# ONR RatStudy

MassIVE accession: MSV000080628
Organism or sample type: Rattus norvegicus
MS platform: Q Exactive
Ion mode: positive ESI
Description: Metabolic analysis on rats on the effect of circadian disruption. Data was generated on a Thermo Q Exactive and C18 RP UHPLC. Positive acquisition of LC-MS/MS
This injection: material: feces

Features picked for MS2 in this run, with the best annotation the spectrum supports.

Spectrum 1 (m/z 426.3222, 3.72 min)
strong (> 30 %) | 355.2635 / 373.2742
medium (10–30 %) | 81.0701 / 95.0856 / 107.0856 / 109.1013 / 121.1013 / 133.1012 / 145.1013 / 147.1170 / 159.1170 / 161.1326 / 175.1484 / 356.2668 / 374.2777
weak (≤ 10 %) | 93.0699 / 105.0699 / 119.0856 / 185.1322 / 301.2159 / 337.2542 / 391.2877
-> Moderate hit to cholic acid, CC(CCC(=O)O)C1CCC2C3C(O)CC4CC(O)CCC4(C)C3CC(O)C12C; C24H40O5 as [M+NH4]+. The formula is firmer than the structure. Compound class: Steroids and steroid derivatives.
Peak formulas, by exact mass: m/z 373.2742 C24H37O3+ (loss of 2 H2O + NH3) | m/z 355.2635 C24H35O2+ (loss of H9NO3) | m/z 337.2542 C24H33O+ (loss of H11NO4) | m/z 185.1322 C14H17+ | m/z 161.1326 C12H17+ | m/z 159.1170 C12H15+ | m/z 147.1170 C11H15+ | m/z 145.1013 C11H13+ | m/z 133.1012 C10H13+ | m/z 121.1013 C9H13+ | m/z 119.0856 C9H11+ | m/z 109.1013 C8H13+ | m/z 107.0856 C8H11+ | m/z 105.0699 C8H9+ | m/z 95.0856 C7H11+ | m/z 93.0699 C7H9+ | m/z 81.0701 C6H9+

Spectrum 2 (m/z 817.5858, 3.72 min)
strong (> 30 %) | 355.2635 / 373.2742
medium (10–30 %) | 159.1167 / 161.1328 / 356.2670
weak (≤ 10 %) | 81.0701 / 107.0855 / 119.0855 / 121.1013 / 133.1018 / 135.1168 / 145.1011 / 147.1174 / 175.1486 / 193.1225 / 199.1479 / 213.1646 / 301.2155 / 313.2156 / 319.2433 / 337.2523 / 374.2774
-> Composition C48H81O10+; not identified further. Class: Steroids and steroid derivatives.
Peak formulas, by exact mass: m/z 373.2742 C24H37O3+ | m/z 355.2635 C24H35O2+ | m/z 337.2523 C24H33O+ | m/z 319.2433 C24H31+ | m/z 313.2156 C21H29O2+ | m/z 301.2155 C20H29O2+ | m/z 213.1646 C16H21+ | m/z 199.1479 C15H19+ | m/z 193.1225 C12H17O2+ | m/z 175.1486 C13H19+ | m/z 161.1328 C12H17+ | m/z 159.1167 C12H15+ | m/z 147.1174 C11H15+ | m/z 145.1011 C11H13+ | m/z 135.1168 C10H15+ | m/z 133.1018 C10H13+ | m/z 121.1013 C9H13+ | m/z 119.0855 C9H11+ | m/z 107.0855 C8H11+ | m/z 81.0701 C6H9+
Possible structures for C24H40O5 [2M+H]+ (probability): Muricholic acid, CC(CCC(=O)O)C1CCC2C3C(O)C(O)C4CC(O)CCC4(C)C3CCC12C (0.30) | other (0.70)

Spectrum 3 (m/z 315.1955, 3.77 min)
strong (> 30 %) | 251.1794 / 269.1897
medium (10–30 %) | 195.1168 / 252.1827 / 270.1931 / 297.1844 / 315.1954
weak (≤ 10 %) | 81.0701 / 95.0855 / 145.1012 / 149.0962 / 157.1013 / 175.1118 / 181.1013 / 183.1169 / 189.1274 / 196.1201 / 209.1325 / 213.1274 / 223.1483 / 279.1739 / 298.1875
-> Composition C20H27O3+; not identified further. Class: Prenol lipids.
Peak formulas, by exact mass: m/z 315.1954 C20H27O3+ precursor | m/z 297.1844 C20H25O2+ (loss of H2O) | m/z 279.1739 C20H23O+ (loss of 2 H2O) | m/z 269.1897 C19H25O+ (loss of CH2O2) | m/z 251.1794 C19H23+ (loss of CH2O2 + H2O) | m/z 223.1483 C17H19+ (loss of C3H8O3) | m/z 213.1274 C15H17O+ | m/z 209.1325 C16H17+ | m/z 195.1168 C15H15+ | m/z 189.1274 C13H17O+ | m/z 175.1118 C12H15O+ | m/z 95.0855 C7H11+

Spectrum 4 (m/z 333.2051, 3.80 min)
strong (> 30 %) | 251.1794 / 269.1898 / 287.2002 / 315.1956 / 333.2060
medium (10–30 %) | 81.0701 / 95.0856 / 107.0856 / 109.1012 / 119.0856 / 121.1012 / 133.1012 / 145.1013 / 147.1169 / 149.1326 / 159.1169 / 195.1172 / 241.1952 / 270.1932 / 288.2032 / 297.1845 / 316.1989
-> Composition C20H29O4+; not identified further.
Peak formulas, by exact mass: m/z 333.2060 C20H29O4+ precursor | m/z 315.1956 C20H27O3+ (loss of H2O) | m/z 297.1845 C20H25O2+ (loss of 2 H2O) | m/z 287.2002 C19H27O2+ (loss of CH2O2) | m/z 269.1898 C19H25O+ (loss of CH2O2 + H2O) | m/z 251.1794 C19H23+ (loss of CH6O4) | m/z 241.1952 C18H25+ (loss of C2H4O4) | m/z 159.1169 C12H15+ | m/z 149.1326 C11H17+ | m/z 147.1169 C11H15+ | m/z 145.1013 C11H13+ | m/z 133.1012 C10H13+ | m/z 121.1012 C9H13+ | m/z 119.0856 C9H11+ | m/z 109.1012 C8H13+ | m/z 107.0856 C8H11+ | m/z 95.0856 C7H11+ | m/z 81.0701 C6H9+

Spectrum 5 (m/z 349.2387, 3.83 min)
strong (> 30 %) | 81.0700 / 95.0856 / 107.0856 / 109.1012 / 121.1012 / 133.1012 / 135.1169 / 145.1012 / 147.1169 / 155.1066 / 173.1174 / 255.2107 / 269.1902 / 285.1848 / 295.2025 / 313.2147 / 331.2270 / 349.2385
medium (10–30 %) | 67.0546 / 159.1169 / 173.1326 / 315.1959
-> C21H33O4+; most likely C21H32O4 as [M+H]+. No structure assigned.
Peak formulas, by exact mass: m/z 349.2385 C21H33O4+ precursor | m/z 331.2270 C21H31O3+ (loss of H2O) | m/z 315.1959 C20H27O3+ (loss of CH6O) | m/z 313.2147 C21H29O2+ (loss of 2 H2O) | m/z 285.1848 C19H25O2+ (loss of C2H8O2) | m/z 269.1902 C19H25O+ (loss of C2H8O3) | m/z 255.2107 C19H27+ (loss of C2H6O4) | m/z 173.1326 C13H17+ | m/z 173.1174 C9H17O3+ | m/z 159.1169 C12H15+ | m/z 155.1066 C9H15O2+ | m/z 147.1169 C11H15+ | m/z 145.1012 C11H13+ | m/z 135.1169 C10H15+ | m/z 133.1012 C10H13+ | m/z 121.1012 C9H13+ | m/z 109.1012 C8H13+ | m/z 107.0856 C8H11+ | m/z 95.0856 C7H11+ | m/z 81.0700 C6H9+ | m/z 67.0546 C5H7+
Possible structures for C21H32O4 [M+H]+ (probability): Alfadolone, CC12CC(=O)C3C(CCC4CC(O)CCC43C)C1CCC2C(=O)CO (0.24) | CC(=O)C1(O)CCC2C3CCC4CC(O)CCC4(C)C3C(=O)CC21C (0.05) | other (0.71)

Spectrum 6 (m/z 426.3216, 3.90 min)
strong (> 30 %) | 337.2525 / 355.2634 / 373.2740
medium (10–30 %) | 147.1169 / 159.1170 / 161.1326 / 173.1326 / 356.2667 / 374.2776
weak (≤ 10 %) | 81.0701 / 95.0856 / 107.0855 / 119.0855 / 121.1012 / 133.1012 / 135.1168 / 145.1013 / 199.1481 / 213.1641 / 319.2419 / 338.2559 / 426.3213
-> C24H40O5, [M+NH4]+: cholic acid or an isomer (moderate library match). CC(CCC(=O)O)C1CCC2C3C(O)CC4CC(O)CCC4(C)C3CC(O)C12C. Compound class: Lipids and lipid-like molecules > Steroids and steroid derivatives.
Peak formulas, by exact mass: m/z 426.3213 C24H44NO5+ precursor | m/z 373.2740 C24H37O3+ (loss of 2 H2O + NH3) | m/z 355.2634 C24H35O2+ (loss of H9NO3) | m/z 337.2525 C24H33O+ (loss of H11NO4) | m/z 213.1641 C16H21+ | m/z 199.1481 C15H19+ | m/z 173.1326 C13H17+ | m/z 161.1326 C12H17+ | m/z 159.1170 C12H15+ | m/z 147.1169 C11H15+ | m/z 145.1013 C11H13+ | m/z 135.1168 C10H15+ | m/z 133.1012 C10H13+ | m/z 121.1012 C9H13+ | m/z 119.0855 C9H11+ | m/z 107.0855 C8H11+ | m/z 95.0856 C7H11+ | m/z 81.0701 C6H9+

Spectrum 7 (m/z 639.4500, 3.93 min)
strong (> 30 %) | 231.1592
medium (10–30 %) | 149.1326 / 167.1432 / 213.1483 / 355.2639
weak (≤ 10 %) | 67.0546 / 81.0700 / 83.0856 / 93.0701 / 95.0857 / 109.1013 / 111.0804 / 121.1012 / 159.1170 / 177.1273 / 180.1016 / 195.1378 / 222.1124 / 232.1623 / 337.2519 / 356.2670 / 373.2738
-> No confident match or formula.

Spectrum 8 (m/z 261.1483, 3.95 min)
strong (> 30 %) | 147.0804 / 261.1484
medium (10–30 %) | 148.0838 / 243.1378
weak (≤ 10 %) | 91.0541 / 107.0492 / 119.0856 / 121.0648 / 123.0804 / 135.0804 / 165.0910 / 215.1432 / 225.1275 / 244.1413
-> Composition C16H21O3+; not identified further.
Peak formulas, by exact mass: m/z 261.1484 C16H21O3+ precursor | m/z 243.1378 C16H19O2+ (loss of H2O) | m/z 225.1275 C16H17O+ (loss of 2 H2O) | m/z 215.1432 C15H19O+ (loss of CH2O2) | m/z 147.0804 C10H11O+ | m/z 135.0804 C9H11O+ | m/z 123.0804 C8H11O+ | m/z 121.0648 C8H9O+ | m/z 119.0856 C9H11+
